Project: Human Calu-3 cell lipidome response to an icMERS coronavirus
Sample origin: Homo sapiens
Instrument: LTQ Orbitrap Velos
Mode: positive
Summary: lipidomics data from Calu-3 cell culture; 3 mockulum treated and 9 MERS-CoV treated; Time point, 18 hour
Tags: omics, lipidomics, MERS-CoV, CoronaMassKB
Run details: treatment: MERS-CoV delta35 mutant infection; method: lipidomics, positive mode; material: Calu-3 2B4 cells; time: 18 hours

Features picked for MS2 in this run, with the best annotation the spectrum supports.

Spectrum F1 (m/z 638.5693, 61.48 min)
peaks = {109.1012: (7, "C8H13+"), 121.1014: (7, "C9H13+"), 123.1163: (7, "C9H15+"), 265.2534: (11, "C18H33O+"), 266.2846: (8, "C18H36N+"), 267.2686: (10, "C18H35O+"), 283.2635: (63, "C18H35O2+"), 284.2946: (8, "C18H38NO+"), 300.3286: 8, 310.3102: (11, "C20H40NO+"), 311.2938: (68, "C20H39O2+"), 323.3291: 11, 339.2899: (100, "C21H39O3+"), 352.3932: (13, "C24H50N+"), 353.3533: 7, 479.4783: 7, 525.1968: 7, 526.1842: 19, 581.2489: 10, 582.2484: 40, 603.5350: (22, "C39H71O4+"), 620.6442: 51}
ID: Fragments are those of a diacylglycerol. Mass fits DG 18:1_18:1, C39H72O5, as [M+NH4]+.

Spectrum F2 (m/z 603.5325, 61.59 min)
peaks = {93.0697: (6, "C7H9+"), 95.0854: (36, "C7H11+"), 97.1011: (21, "C7H13+"), 107.0855: (7, "C8H11+"), 109.1012: (26, "C8H13+"), 111.1168: (11, "C8H15+"), 121.1013: (25, "C9H13+"), 123.1170: (12, "C9H15+"), 135.1170: (26, "C10H15+"), 137.1326: (6, "C10H17+"), 139.1120: (4, "C9H15O+"), 149.1327: (15, "C11H17+"), 151.1484: (6, "C11H19+"), 163.1484: (7, "C12H19+"), 165.1640: (5, "C12H21+"), 247.2424: (15, "C18H31+"), 252.2688: 3, 264.2690: 21, 265.2541: 33, 282.2794: 4, 283.2829: 3, 603.5328: (100, "C39H71O4+ (precursor)")}
ID: C39H71O4+; most likely C39H72O5 as [M+H-H2O]+. No structure assigned. Class: Glycerolipids.

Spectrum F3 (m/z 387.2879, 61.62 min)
peaks = {91.0540: (40, "C7H7+"), 93.0697: (48, "C7H9+"), 95.0854: (47, "C7H11+"), 105.0698: (35, "C8H9+"), 107.0854: (34, "C8H11+"), 109.1011: (22, "C8H13+"), 117.0699: (19, "C9H9+"), 119.0856: (39, "C9H11+"), 121.1013: (29, "C9H13+"), 129.0701: 7, 131.0856: (32, "C10H11+"), 133.1014: (31, "C10H13+"), 135.1170: (17, "C10H15+"), 143.0857: (7, "C11H11+"), 145.1013: (21, "C11H13+"), 147.1170: (18, "C11H15+"), 157.1014: (7, "C12H13+"), 159.1170: (14, "C12H15+"), 161.1327: (12, "C12H17+"), 173.1327: (8, "C13H17+"), 295.2417: (6, "C22H31+"), 387.2899: (100, "C25H39O3+ (precursor)")}
ID: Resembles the [M+H]+ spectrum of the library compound (CC1=CC(=O)C(=O)C(C)CC(CO)C(C)CC2C=C(C)C2CC1, m/z 319.2268); the precursor differs by +C5H8. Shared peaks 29, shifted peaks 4. That gives C25H38O3 ([M+H]+). The link is tentative.

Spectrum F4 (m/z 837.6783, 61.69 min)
peaks = {146.9822: (36, "C2H5NaO4P+"), 184.0738: 5, 632.6357: (6, "C42H82NO2+"), 633.5761: 3, 654.6168: 100, 655.5328: 3, 655.6235: 34, 778.6100: (58, "C44H86NNaO6P+"), 779.6175: 21}
ID: C47H95N2NaO6P+; most likely C47H95N2O6P as [M+Na]+. No structure assigned. Class: Sphingolipids.

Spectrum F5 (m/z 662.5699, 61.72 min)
peaks = {91.0540: (4, "C7H7+"), 93.0698: (4, "C7H9+"), 95.0853: (10, "C7H11+"), 105.0700: (5, "C8H9+"), 107.0852: 4, 109.1007: (5, "C8H13+"), 119.0858: (7, "C9H11+"), 121.1013: (6, "C9H13+"), 131.0857: 4, 133.1012: (7, "C10H13+"), 145.1013: 4, 161.1329: 4, 171.1171: (5, "C13H15+"), 175.1490: (4, "C13H19+"), 185.1335: (5, "C14H17+"), 189.1639: (6, "C14H21+"), 203.1793: (20, "C15H23+"), 269.2262: (15, "C20H29+"), 285.2787: 4, 287.2368: (16, "C20H31O+"), 341.3050: (100, "C21H41O3+"), 361.2738: (13, "C23H37O3+")}
ID: diacylglycerol; DG 18:0_20:4; C41H72O5; [M+NH4]+.

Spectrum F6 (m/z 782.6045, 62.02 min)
peaks = {93.0696: 4, 95.0853: (9, "C7H11+"), 107.0854: 4, 109.1011: (6, "C8H13+"), 121.1012: (5, "C9H13+"), 123.1168: 3, 133.1012: 3, 135.1169: 4, 146.9819: 10, 149.1327: 2, 184.0733: (7, "C5H15NO4P+"), 294.3157: (8, "C20H40N+"), 322.3469: (7, "C22H44N+"), 337.2742: 2, 363.2894: (79, "C23H39O3+"), 391.3206: (100, "C25H43O3+"), 392.2924: (18, "C20H43NO4P+"), 393.3355: 3, 420.3239: (15, "C22H47NO4P+"), 577.5175: (5, "C37H69O4+"), 599.5005: 8, 723.4918: 2}
ID: Composition C45H85NO7P+; not identified further. Class: Glycerophospholipids.

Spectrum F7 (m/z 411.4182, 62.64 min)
peaks = {95.0854: (23, "C7H11+"), 97.1011: (30, "C7H13+"), 103.0752: (50, "C5H11O2+"), 107.0855: (13, "C8H11+"), 109.1011: (16, "C8H13+"), 117.0911: (21, "C6H13O2+"), 121.1013: (25, "C9H13+"), 125.0962: (21, "C8H13O+"), 135.1170: (28, "C10H15+"), 139.1119: (26, "C9H15O+"), 149.1327: (28, "C11H17+"), 153.1276: (23, "C10H17O+"), 163.1484: (18, "C12H19+"), 167.1431: (13, "C11H19O+"), 187.1695: (15, "C11H23O2+"), 201.1851: (16, "C12H25O2+"), 215.2008: (16, "C13H27O2+"), 229.2163: (17, "C14H29O2+"), 243.2321: (16, "C15H31O2+"), 257.2478: (14, "C16H33O2+"), 271.2632: (13, "C17H35O2+"), 411.4203: (100, "C27H55O2+ (precursor)")}
ID: Composition C27H55O2+; not identified further. Class: Fatty Acyls.

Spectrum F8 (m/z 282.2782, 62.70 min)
peaks = {95.0853: (14, "C7H11+"), 97.1010: (24, "C7H13+"), 100.0755: (11, "C5H10NO+"), 109.1011: (13, "C8H13+"), 111.0804: (9, "C7H11O+"), 111.1167: (17, "C8H15+"), 114.0913: (18, "C6H12NO+"), 121.1012: (14, "C9H13+"), 123.1168: (7, "C9H15+"), 125.0961: (8, "C8H13O+"), 128.1070: (14, "C7H14NO+"), 135.1169: (19, "C10H15+"), 139.1119: (8, "C9H15O+"), 142.1228: (10, "C8H16NO+"), 149.1326: (18, "C11H17+"), 156.1384: (7, "C9H18NO+"), 163.1483: 11, 177.1639: 8, 191.1796: 6, 247.2422: (43, "C18H31+"), 265.2527: (35, "C18H33O+"), 282.2792: (100, "C18H36NO+ (precursor)")}
ID: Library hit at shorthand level: FA 18:1 amide | C18H35NO | [M+H]+. Class: fatty acid amide.

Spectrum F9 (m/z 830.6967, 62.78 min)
peaks = {95.0849: 3, 120.9660: 17, 121.1010: 2, 125.0001: (5, "C2H6O4P+"), 164.0082: 11, 176.9900: 3, 184.0731: (100, "C5H15NO4P+"), 185.0775: 5, 335.3294: 5, 491.2525: 5}
ID: Lipid: PC O-40:1 (C48H96NO7P, [M+H]+).

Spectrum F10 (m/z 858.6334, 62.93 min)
peaks = {91.0540: (8, "C7H7+"), 93.0696: (7, "C7H9+"), 95.0854: (5, "C7H11+"), 105.0698: (6, "C8H9+"), 107.0854: (5, "C8H11+"), 109.1012: 3, 117.0699: (4, "C9H9+"), 119.0856: (7, "C9H11+"), 121.1012: (5, "C9H13+"), 129.0699: 2, 131.0856: (7, "C10H11+"), 133.1014: (5, "C10H13+"), 135.1167: 2, 143.0857: 3, 145.1014: (4, "C11H13+"), 147.1171: 3, 157.1013: 2, 159.1172: 3, 184.0734: (27, "C5H15NO4P+"), 376.3943: (18, "C26H50N+"), 385.2738: (100, "C25H37O3+"), 474.3710: (30, "C26H53NO4P+")}
ID: Composition C51H89NO7P+; not identified further. Class: Glycerophospholipids.

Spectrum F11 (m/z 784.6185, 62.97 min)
peaks = {95.0854: (4, "C7H11+"), 97.1010: 4, 109.1011: 4, 121.1012: 4, 135.1169: 4, 149.1327: 2, 184.0735: (9, "C5H15NO4P+"), 265.2528: 3, 292.3000: 3, 339.2896: (100, "C21H39O3+"), 340.2930: 14, 348.3627: (7, "C24H46N+"), 367.3208: (17, "C23H43O3+"), 368.3244: 3, 390.2773: (7, "C20H41NO4P+"), 393.3367: 3, 395.3520: (40, "C25H47O3+"), 396.3554: 7, 418.3082: 3, 421.3678: (10, "C27H49O3+"), 446.3398: (18, "C24H49NO4P+"), 447.3430: 3}
ID: [M+H]+ of PE O-40:3, C45H86NO7P.

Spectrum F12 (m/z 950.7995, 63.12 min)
peaks = {93.0696: (21, "C7H9+"), 95.0853: (64, "C7H11+"), 97.1010: (24, "C7H13+"), 107.0854: (18, "C8H11+"), 109.1010: (48, "C8H13+"), 121.1012: (42, "C9H13+"), 123.1168: (27, "C9H15+"), 133.1012: (21, "C10H13+"), 135.1169: (18, "C10H15+"), 139.1119: (23, "C9H15O+"), 147.1169: (24, "C11H15+"), 151.1118: (17, "C10H15O+"), 161.1326: (21, "C12H17+"), 165.1275: (25, "C11H17O+"), 245.2264: (17, "C18H29+"), 263.2368: (17, "C18H31O+"), 277.2162: (100, "C18H29O2+"), 295.2268: (51, "C18H31O3+"), 341.3049: (55, "C21H41O3+"), 479.4101: (18, "C30H55O4+"), 603.5353: (28, "C39H71O4+"), 621.5452: (23, "C39H73O5+")}
ID: Ion formula probably C57H108NO9+.
